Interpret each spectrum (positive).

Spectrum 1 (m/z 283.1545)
# major, > 40 %
109.0655 [C7H9O+]; 123.0809
# moderate, 10–40 %
69.0708 [C5H9+]; 81.0706 [C6H9+]; 93.0705 [C7H9+]; 95.0497 [C6H7O+]; 95.0861 [C7H11+]; 97.0654 [C6H9O+]; 107.0861 [C8H11+]; 109.1018 [C8H13+]; 111.0445 [C6H7O2+]; 111.0811 [C7H11O+]; 113.0602 [C6H9O2+]; 119.0859 [C9H11+]; 121.1016 [C9H13+]; 127.0757 [C7H11O2+]; 133.1013 [C10H13+]; 135.1171 [C10H15+]; 137.0964 [C9H13O+]; 159.1171 [C12H15+]; 163.1123 [C11H15O+]; 169.0863 [C9H13O3+]; 177.1282 [C12H17O+]; 179.1070 [C11H15O2+]; 205.1230 [C13H17O2+ (loss of C2H6O3)]; 207.1021 [C12H15O3+ (loss of C3H8O2)]; 247.1331 [C15H19O3+ (loss of 2 H2O)]; 265.1450 [C15H21O4+ (loss of H2O)]
-> The ion is C15H23O5+. Confidence 1.00. It comes off at 13.4 min.

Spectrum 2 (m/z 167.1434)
# major, > 40 %
121.1016 [C9H13+ (loss of C2H6O)]; 139.1121 [C9H15O+ (loss of C2H4)]
# moderate, 10–40 %
79.0550 [C6H7+ (loss of C5H12O)]; 81.0707 [C6H9+ (loss of C5H10O)]; 84.9604; 93.0705 [C7H9+ (loss of C4H10O)]; 95.0863 [C7H11+ (loss of C4H8O)]; 97.0654 [C6H9O+ (loss of C5H10)]; 107.0861 [C8H11+ (loss of C3H8O)]; 109.0654 [C7H9O+ (loss of C4H10)]; 111.0446; 123.1173 [C9H15+ (loss of C2H4O)]; 149.0965; 149.1328 [C11H17+ (loss of H2O)]; 167.1435 [C11H19O+ precursor]
# minor, ≤ 10 %
67.0551 [C5H7+]; 69.0707 [C5H9+ (loss of C6H10O)]; 85.0291; 91.0548 [C7H7+ (loss of C4H12O)]; 105.0705 [C8H9+ (loss of C3H10O)]; 109.1020 [C8H13+ (loss of C3H6O)]; 111.0810 [C7H11O+ (loss of C4H8)]; 121.0653; 123.0812; 125.0964 [C8H13O+ (loss of C3H6)]; 131.0858; 149.0453; 149.0600
-> The ion is C11H19O+. Confidence 1.00. It comes off at 13.4 min.

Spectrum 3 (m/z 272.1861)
# major, > 40 %
95.0862 [C7H11+]; 107.0862 [C8H11+]; 109.1018 [C8H13+]; 113.0602 [C6H9O2+]; 121.1016 [C9H13+]; 123.0808; 149.1329 [C11H17+]; 177.1279 [C12H17O+ (loss of C2H9NO3)]; 191.1434 [C13H19O+ (loss of CH7NO3)]; 209.1542 [C13H21O2+ (loss of CH5NO2)]; 219.1385 [C14H19O2+ (loss of 2 H2O + NH3)]; 237.1492 [C14H21O3+ (loss of H2O + NH3)]
# moderate, 10–40 %
69.0708 [C5H9+]; 81.0706 [C6H9+]; 83.0863 [C6H11+]; 97.0656 [C6H9O+]; 99.0449 [C5H7O2+]; 109.0654 [C7H9O+]; 111.0448 [C6H7O2+]; 111.0810 [C7H11O+]; 115.0757 [C6H11O2+]; 119.0860 [C9H11+]; 133.1017 [C10H13+]; 137.0962 [C9H13O+]; 151.1119 [C10H15O+]; 173.1328 [C13H17+ (loss of CH9NO4)]; 179.1070 [C11H15O2+ (loss of C3H11NO2)]; 195.1397 [C12H19O2+ (loss of C2H7NO2)]
-> The ion is C14H26NO4+. Confidence 1.00. It comes off at 13.4 min.

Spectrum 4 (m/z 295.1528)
# major, > 40 %
123.0808; 219.1382 [C14H19O2+ (loss of H5NaO3)]; 235.1312 [C12H20NaO3+ (loss of C2H4O2)]; 295.1530 [C14H24NaO5+ precursor]
# moderate, 10–40 %
81.0704 [C6H9+]; 95.0496 [C6H7O+]; 95.0860 [C7H11+]; 97.0652 [C6H9O+]; 99.0446 [C5H7O2+]; 107.0858 [C8H11+]; 109.0652 [C7H9O+]; 109.1016 [C8H13+]; 111.0808 [C7H11O+]; 113.0602 [C6H9O2+]; 119.0859 [C9H11+]; 121.1013 [C9H13+]; 123.0417 [C5H8NaO2+]; 125.0601 [C7H9O2+]; 125.0964 [C8H13O+]; 137.0963 [C9H13O+]; 139.0755 [C8H11O2+]; 159.1172 [C12H15+]; 163.1126 [C11H15O+]; 177.1276 [C12H17O+]; 179.1070 [C11H15O2+]; 201.1277 [C14H17O+ (loss of H7NaO4)]; 277.1811; 277.2178
-> The ion is C14H24NaO5+. This ion alone may not settle the call. Confidence 0.92. It comes off at 13.4 min.

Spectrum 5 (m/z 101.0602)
# major, > 40 %
55.0552 [C4H7+ (loss of CH2O2)]; 83.0499 [C5H7O+ (loss of H2O)]; 101.0603 [C5H9O2+ precursor]
# moderate, 10–40 %
59.0501 [C3H7O+ (loss of C2H2O)]; 59.0614
# minor, ≤ 10 %
53.0396 [C4H5+ (loss of CH4O2)]; 55.0189; 60.0454
-> Tentative: 5-valerolactone (C5H8O2, [M+H]+), O1CCCCC1=O, or a close isomer. Compound class: Lactones. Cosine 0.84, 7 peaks. It comes off at 13.4 min.

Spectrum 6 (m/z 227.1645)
# major, > 40 %
109.0653 [C7H9O+]; 121.1016 [C9H13+]; 123.0808; 169.0862 [C9H13O3+ (loss of C4H10)]
# moderate, 10–40 %
111.0445 [C6H7O2+]; 123.1172 [C9H15+]; 139.1120 [C9H15O+ (loss of C4H8O2)]; 149.0964 [C10H13O+ (loss of C3H10O2)]; 167.1071 [C10H15O2+ (loss of C3H8O)]
# minor, ≤ 10 %
81.0706 [C6H9+]; 93.0705; 95.0861; 97.0654; 107.0861 [C8H11+]; 113.0602 [C6H9O2+]; 135.0807; 141.0913 [C8H13O2+ (loss of C5H10O)]; 145.1015; 163.1120 [C11H15O+ (loss of C2H8O2)]; 170.0896; 173.0964; 181.1228; 191.1071; 209.1178; 209.1539
-> The ion is C13H23O3+. Confidence 1.00. It comes off at 13.4 min.

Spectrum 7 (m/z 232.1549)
# major, > 40 %
95.0862 [C7H11+]; 97.0655 [C6H9O+]
# moderate, 10–40 %
67.0552 [C5H7+]; 69.0708 [C5H9+]; 93.0706 [C7H9+]; 99.0449 [C5H7O2+]; 109.1018 [C8H13+]; 115.0760 [C6H11O2+]; 123.0808; 149.1332
# minor, ≤ 10 %
55.0551 [C4H7+]; 79.0551 [C6H7+]; 81.0706 [C6H9+]; 83.0863 [C6H11+]; 101.0605 [C5H9O2+]; 107.0859 [C8H11+]; 111.0445 [C6H7O2+]; 113.0603 [C6H9O2+]; 121.1015 [C9H13+]; 137.0962 [C9H13O+ (loss of C2H9NO3)]; 150.1360; 155.1072 [C9H15O2+ (loss of C2H7NO2)]; 167.1434; 168.1467; 179.1072 [C11H15O2+ (loss of 2 H2O + NH3)]; 179.1437; 197.1538; 215.1281 [C11H19O4+ (loss of NH3)]
-> The ion is C11H22NO4+. Confidence 1.00. It comes off at 13.4 min.

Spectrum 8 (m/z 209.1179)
# major, > 40 %
59.0501 [C3H7O+]; 107.0861 [C8H11+]; 109.1019 [C8H13+]; 113.0603 [C6H9O2+ (loss of C6H8O)]; 121.1017 [C9H13+ (loss of C3H4O3)]; 123.0810; 135.1173 [C10H15+ (loss of C2H2O3)]; 149.0966 [C10H13O+ (loss of C2H4O2)]; 149.1329; 151.0756 [C9H11O2+ (loss of C3H6O)]; 151.1119 [C10H15O+ (loss of C2H2O2)]; 163.1120 [C11H15O+ (loss of CH2O2)]; 167.1075 [C10H15O2+ (loss of C2H2O)]; 191.1070 [C12H15O2+ (loss of H2O)]; 191.1437; 209.1176 [C12H17O3+ precursor]
# moderate, 10–40 %
57.0708 [C4H9+]; 93.0705 [C7H9+]; 95.0498 [C6H7O+]; 95.0862 [C7H11+]; 109.0653 [C7H9O+]; 111.0448 [C6H7O2+ (loss of C6H10O)]; 131.0860 [C10H11+ (loss of C2H6O3)]; 133.1015 [C10H13+ (loss of C2H4O3)]; 145.1016 [C11H13+ (loss of CH2O2 + H2O)]; 163.1488; 173.1329; 191.0708
-> The ion is C12H17O3+. Confidence 1.00. It comes off at 13.4 min.

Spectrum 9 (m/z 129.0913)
# major, > 40 %
55.0552 [C4H7+ (loss of C3H6O2)]; 69.0708 [C5H9+ (loss of C2H4O2)]; 83.0863 [C6H11+ (loss of CH2O2)]
# moderate, 10–40 %
59.0501 [C3H7O+ (loss of C4H6O)]; 71.0500 [C4H7O+ (loss of C3H6O)]; 83.0499 [C5H7O+ (loss of C2H6O)]; 111.0446; 111.0810 [C7H11O+ (loss of H2O)]; 129.0915 [C7H13O2+ precursor]
# minor, ≤ 10 %
55.0189 [C3H3O+ (loss of C4H10O)]; 57.0345 [C3H5O+ (loss of C4H8O)]; 57.0708 [C4H9+ (loss of C3H4O2)]; 67.0550 [C5H7+ (loss of C2H6O2)]; 69.0343; 71.0863; 73.0292 [C3H5O2+ (loss of C4H8)]; 73.0656 [C4H9O+ (loss of C3H4O)]; 84.0450; 85.0655; 87.0448 [C4H7O2+ (loss of C3H6)]; 87.0810 [C5H11O+ (loss of C2H2O)]; 93.0706 [C7H9+ (loss of 2 H2O)]; 97.0654 [C6H9O+ (loss of CH4O)]; 101.0603 [C5H9O2+ (loss of C2H4)]; 111.1171
-> Ion C7H13O2+, likely [M+H]+ of C7H12O2; structure open. Confidence 0.90. It comes off at 13.4 min.

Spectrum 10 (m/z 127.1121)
# major, > 40 %
81.0707 [C6H9+ (loss of C2H6O)]; 109.0655; 109.1018 [C8H13+ (loss of H2O)]
# moderate, 10–40 %
57.0345 [C3H5O+ (loss of C5H10)]; 57.0709 [C4H9+ (loss of C4H6O)]; 67.0551 [C5H7+ (loss of C3H8O)]; 69.0708 [C5H9+ (loss of C3H6O)]; 71.0500 [C4H7O+ (loss of C4H8)]; 79.0550 [C6H7+ (loss of C2H8O)]; 81.0344; 83.0499 [C5H7O+ (loss of C3H8)]; 85.0655 [C5H9O+ (loss of C3H6)]; 99.0811 [C6H11O+ (loss of C2H4)]; 127.1125 [C8H15O+ precursor]
# minor, ≤ 10 %
55.0553 [C4H7+ (loss of C4H8O)]; 67.9357; 69.0344 [C4H5O+ (loss of C4H10)]; 71.0863; 83.0863 [C6H11+ (loss of C2H4O)]; 85.0291; 85.9462; 87.0448; 99.0448; 109.0292
-> Ion C8H15O+, likely [M+H]+ of C8H14O; structure open. Confidence 0.94. It comes off at 13.4 min.

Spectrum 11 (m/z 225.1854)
# major, > 40 %
149.1328 [C11H17+ (loss of C3H8O2)]
# moderate, 10–40 %
95.0861 [C7H11+]; 107.0860 [C8H11+]; 109.0654 [C7H9O+]; 109.1017 [C8H13+]; 113.0601 [C6H9O2+]; 119.0859 [C9H11+]; 121.1016 [C9H13+]; 123.0808
# minor, ≤ 10 %
57.0708 [C4H9+]; 69.0708 [C5H9+]; 81.0706 [C6H9+]; 83.0862 [C6H11+]; 85.0655 [C5H9O+]; 93.0704 [C7H9+]; 123.1172 [C9H15+]; 124.0842; 133.1016; 137.0963 [C9H13O+ (loss of C5H12O)]; 147.1171 [C11H15+ (loss of C3H10O2)]; 149.0972; 161.1330 [C12H17+ (loss of C2H8O2)]; 165.0912; 165.1279 [C11H17O+ (loss of C3H8O)]; 179.1068; 189.1643 [C14H21+ (loss of 2 H2O)]; 207.1384; 225.1848 [C14H25O2+ precursor]
-> The ion is C14H25O2+. Confidence 1.00. It comes off at 13.4 min.

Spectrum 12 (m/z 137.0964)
# major, > 40 %
81.0706 [C6H9+ (loss of C3H4O)]; 93.0705 [C7H9+ (loss of C2H4O)]; 95.0862 [C7H11+ (loss of C2H2O)]; 137.0965 [C9H13O+ precursor]
# moderate, 10–40 %
67.0552 [C5H7+ (loss of C4H6O)]; 90.9484; 91.0549 [C7H7+ (loss of C2H6O)]; 95.0498 [C6H7O+ (loss of C3H6)]; 109.0653 [C7H9O+ (loss of C2H4)]; 109.1017 [C8H13+ (loss of CO)]; 119.0496
# minor, ≤ 10 %
53.0395; 55.0552; 56.9432; 57.0708; 69.0708 [C5H9+ (loss of C4H4O)]; 72.9379; 74.9536; 79.0550 [C6H7+ (loss of C3H6O)]; 94.0421; 107.0498; 118.9430; 119.0861 [C9H11+ (loss of H2O)]; 120.0450; 122.0730
-> The ion is C9H13O+. Confidence 1.00. It comes off at 13.4 min.

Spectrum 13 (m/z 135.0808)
# major, > 40 %
73.0657; 107.0497 [C7H7O+ (loss of C2H4)]; 107.0861 [C8H11+ (loss of CO)]; 135.0810 [C9H11O+ precursor]
# moderate, 10–40 %
59.0501 [C3H7O+ (loss of C6H4)]; 73.0292; 79.0550 [C6H7+ (loss of C3H4O)]; 89.0604; 91.0551 [C7H7+ (loss of C2H4O)]; 93.0706 [C7H9+ (loss of C2H2O)]; 95.0498 [C6H7O+ (loss of C3H4)]; 105.0455
# minor, ≤ 10 %
53.0395 [C4H5+ (loss of C5H6O)]; 57.0344 [C3H5O+ (loss of C6H6)]; 67.0550 [C5H7+ (loss of C4H4O)]; 77.0395 [C6H5+ (loss of C3H6O)]; 105.0702 [C8H9+ (loss of CH2O)]; 117.0704; 117.9464; 119.0863
-> The ion is C9H11O+. Confidence 1.00. It comes off at 13.4 min.

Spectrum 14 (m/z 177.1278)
# major, > 40 %
135.1172 [C10H15+ (loss of C2H2O)]; 159.1172 [C12H15+ (loss of H2O)]; 177.1278 [C12H17O+ precursor]
# moderate, 10–40 %
59.0501 [C3H7O+]; 119.0860 [C9H11+ (loss of C3H6O)]; 121.1015 [C9H13+ (loss of C3H4O)]; 128.9510; 131.0858 [C10H11+ (loss of C2H6O)]; 135.0809 [C9H11O+ (loss of C3H6)]; 149.0235; 159.0810
# minor, ≤ 10 %
67.0552; 81.0705 [C6H9+ (loss of C6H8O)]; 91.0549 [C7H7+ (loss of C5H10O)]; 93.0706 [C7H9+ (loss of C5H8O)]; 95.0862 [C7H11+ (loss of C5H6O)]; 101.0602; 105.0704 [C8H9+ (loss of C4H8O)]; 107.0862 [C8H11+ (loss of C4H6O)]; 117.0703 [C9H9+ (loss of C3H8O)]; 121.0654; 133.1013; 135.9457; 144.0932; 146.9617; 149.0964 [C10H13O+ (loss of C2H4)]; 149.1326 [C11H17+ (loss of CO)]
-> The ion is C12H17O+. Confidence 1.00. It comes off at 13.4 min.

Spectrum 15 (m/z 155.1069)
# major, > 40 %
95.0862 [C7H11+ (loss of C2H4O2)]; 97.0655 [C6H9O+ (loss of C3H6O)]; 109.1017 [C8H13+ (loss of CH2O2)]
# moderate, 10–40 %
67.0551 [C5H7+ (loss of C4H8O2)]; 81.0707 [C6H9+ (loss of C3H6O2)]; 85.0292 [C4H5O2+ (loss of C5H10)]; 93.0705 [C7H9+ (loss of C2H6O2)]; 95.0499 [C6H7O+ (loss of C3H8O)]; 109.0655 [C7H9O+ (loss of C2H6O)]; 111.0810 [C7H11O+ (loss of C2H4O)]; 137.0965 [C9H13O+ (loss of H2O)]; 155.1071 [C9H15O2+ precursor]
# minor, ≤ 10 %
55.0553 [C4H7+]; 57.0345 [C3H5O+ (loss of C6H10O)]; 57.0707 [C4H9+ (loss of C5H6O2)]; 69.0708 [C5H9+ (loss of C4H6O2)]; 71.0500 [C4H7O+ (loss of C5H8O)]; 79.0549 [C6H7+ (loss of C3H8O2)]; 83.0862; 85.0655 [C5H9O+ (loss of C4H6O)]; 99.0449 [C5H7O2+ (loss of C4H8)]; 113.0602 [C6H9O2+ (loss of C3H6)]; 113.0966 [C7H13O+ (loss of C2H2O)]; 113.9642; 119.0858 [C9H11+ (loss of 2 H2O)]; 127.0760; 137.0603; 137.1326
-> The ion is C9H15O2+. Confidence 1.00. It comes off at 13.5 min.

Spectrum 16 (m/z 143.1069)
# major, > 40 %
55.0552 [C4H7+ (loss of C4H8O2)]; 69.0708 [C5H9+ (loss of C3H6O2)]; 83.0863 [C6H11+ (loss of C2H4O2)]; 84.9605; 85.0655 [C5H9O+ (loss of C3H6O)]; 97.0655 [C6H9O+ (loss of C2H6O)]; 97.1018 [C7H13+ (loss of CH2O2)]; 125.0965 [C8H13O+ (loss of H2O)]
# moderate, 10–40 %
59.0502 [C3H7O+ (loss of C5H8O)]; 67.0551 [C5H7+ (loss of C3H8O2)]; 69.0344 [C4H5O+ (loss of C4H10O)]; 71.0500 [C4H7O+ (loss of C4H8O)]; 79.0551 [C6H7+ (loss of C2H8O2)]; 81.0707 [C6H9+ (loss of C2H6O2)]; 83.0499 [C5H7O+ (loss of C3H8O)]; 85.0291 [C4H5O2+ (loss of C4H10)]; 107.0860 [C8H11+ (loss of 2 H2O)]; 120.0242; 125.0602; 125.0713; 143.1070 [C8H15O2+ precursor]
# minor, ≤ 10 %
54.0349; 55.0187 [C3H3O+ (loss of C5H12O)]; 57.0708 [C4H9+ (loss of C4H6O2)]; 73.0292 [C3H5O2+ (loss of C5H10)]; 73.0655 [C4H9O+ (loss of C4H6O)]; 79.0187; 97.0402
-> The ion is C8H15O2+. Confidence 1.00. It comes off at 13.5 min.

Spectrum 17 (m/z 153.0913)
# major, > 40 %
93.0706 [C7H9+ (loss of C2H4O2)]; 107.0861 [C8H11+ (loss of CH2O2)]; 111.0810 [C7H11O+ (loss of C2H2O)]; 135.1172; 153.0914 [C9H13O2+ precursor]
# moderate, 10–40 %
67.0551 [C5H7+ (loss of C4H6O2)]; 69.0707 [C5H9+ (loss of C4H4O2)]; 79.0551 [C6H7+ (loss of C3H6O2)]; 81.0707 [C6H9+ (loss of C3H4O2)]; 83.0498 [C5H7O+ (loss of C4H6O)]; 95.0498 [C6H7O+ (loss of C3H6O)]; 95.0862 [C7H11+ (loss of C2H2O2)]; 97.0655 [C6H9O+ (loss of C3H4O)]; 107.0499 [C7H7O+ (loss of C2H6O)]; 109.0655 [C7H9O+ (loss of C2H4O)]; 109.1018 [C8H13+ (loss of CO2)]; 111.0449 [C6H7O2+ (loss of C3H6)]; 125.0601 [C7H9O2+ (loss of C2H4)]; 125.0964 [C8H13O+ (loss of CO)]; 135.0807 [C9H11O+ (loss of H2O)]
# minor, ≤ 10 %
55.0551 [C4H7+ (loss of C5H6O2)]; 69.0343 [C4H5O+ (loss of C5H8O)]; 71.0500 [C4H7O+ (loss of C5H6O)]; 83.0862 [C6H11+ (loss of C3H2O2)]; 91.0549 [C7H7+ (loss of C2H6O2)]; 93.0342 [C6H5O+ (loss of C3H8O)]; 97.0289 [C5H5O2+ (loss of C4H8)]; 135.0445
-> The ion is C9H13O2+. Confidence 1.00. It comes off at 13.5 min.

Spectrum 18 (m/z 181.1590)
# major, > 40 %
123.0809
# moderate, 10–40 %
121.1017 [C9H13+ (loss of C3H8O)]
# minor, ≤ 10 %
69.0343; 69.0706; 81.0707 [C6H9+]; 83.0864; 93.0706 [C7H9+ (loss of C5H12O)]; 95.0861 [C7H11+ (loss of C5H10O)]; 97.0653; 107.0861 [C8H11+ (loss of C4H10O)]; 109.1016; 111.0810; 112.9674; 123.0425; 124.0844; 125.0967; 135.0807; 135.1173 [C10H15+ (loss of C2H6O)]; 139.0758; 139.1122 [C9H15O+ (loss of C3H6)]; 140.9621; 145.1015; 163.0760; 163.1121; 163.1483 [C12H19+ (loss of H2O)]; 181.1589 [C12H21O+ precursor]
-> The ion is C12H21O+. Confidence 1.00. It comes off at 13.5 min.

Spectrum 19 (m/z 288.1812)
# major, > 40 %
97.0654 [C6H9O+]; 107.0862 [C8H11+]; 111.0810 [C7H11O+]; 113.0603 [C6H9O2+]; 115.0760 [C6H11O2+]; 119.0860 [C9H11+]; 123.0810; 125.0966 [C8H13O+]; 143.0706 [C7H11O3+]; 147.1172 [C11H15+]; 151.1122 [C10H15O+]; 153.0914 [C9H13O2+]; 177.1278 [C12H17O+]; 179.1073 [C11H15O2+]; 193.1231 [C12H17O2+ (loss of C2H9NO3)]; 211.1334 [C12H19O3+ (loss of C2H7NO2)]; 217.1592; 235.1697; 253.1802
# moderate, 10–40 %
69.0708 [C5H9+]; 83.0863 [C6H11+]; 95.0862 [C7H11+]; 99.0812 [C6H11O+]; 109.1018 [C8H13+]; 121.1017 [C9H13+]; 149.1326 [C11H17+]; 165.1279 [C11H17O+]; 189.1647
-> Ion C14H26NO5+, likely [M+NH4]+ of C14H22O5; structure open. Confidence 0.95. It comes off at 13.5 min.

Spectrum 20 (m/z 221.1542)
# major, > 40 %
57.0709 [C4H9+]; 111.0810 [C7H11O+]; 137.0966 [C9H13O+ (loss of C5H8O)]; 153.0912 [C9H13O2+ (loss of C5H8)]; 161.0965 [C11H13O+ (loss of C3H8O)]; 163.1120 [C11H15O+ (loss of C3H6O)]; 165.0915 [C10H13O2+ (loss of C4H8)]; 175.1488 [C13H19+ (loss of CH2O2)]; 193.1594 [C13H21O+ (loss of CO)]; 221.1538 [C14H21O2+ precursor]
# moderate, 10–40 %
69.0707 [C5H9+]; 83.0864 [C6H11+]; 95.0861 [C7H11+]; 107.0862 [C8H11+]; 109.0654 [C7H9O+]; 109.1017 [C8H13+]; 119.0858 [C9H11+]; 121.0652 [C8H9O+]; 121.1018 [C9H13+]; 123.0811; 123.1175 [C9H15+ (loss of C5H6O2)]; 133.1015 [C10H13+ (loss of C4H8O2)]; 135.1173 [C10H15+ (loss of C4H6O2)]; 151.0760 [C9H11O2+ (loss of C5H10)]; 161.1328 [C12H17+ (loss of C2H4O2)]; 175.1123 [C12H15O+ (loss of C2H6O)]; 179.1076 [C11H15O2+ (loss of C3H6)]; 203.1438 [C14H19O+ (loss of H2O)]
-> The ion is C14H21O2+. Confidence 1.00. It comes off at 13.5 min.

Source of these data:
Source given for the study: C57BL/6
Instrument: Q-Exactive
Study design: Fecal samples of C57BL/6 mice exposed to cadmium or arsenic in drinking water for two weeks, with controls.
Method: nanoLC Q-Exactive positive DDA
Data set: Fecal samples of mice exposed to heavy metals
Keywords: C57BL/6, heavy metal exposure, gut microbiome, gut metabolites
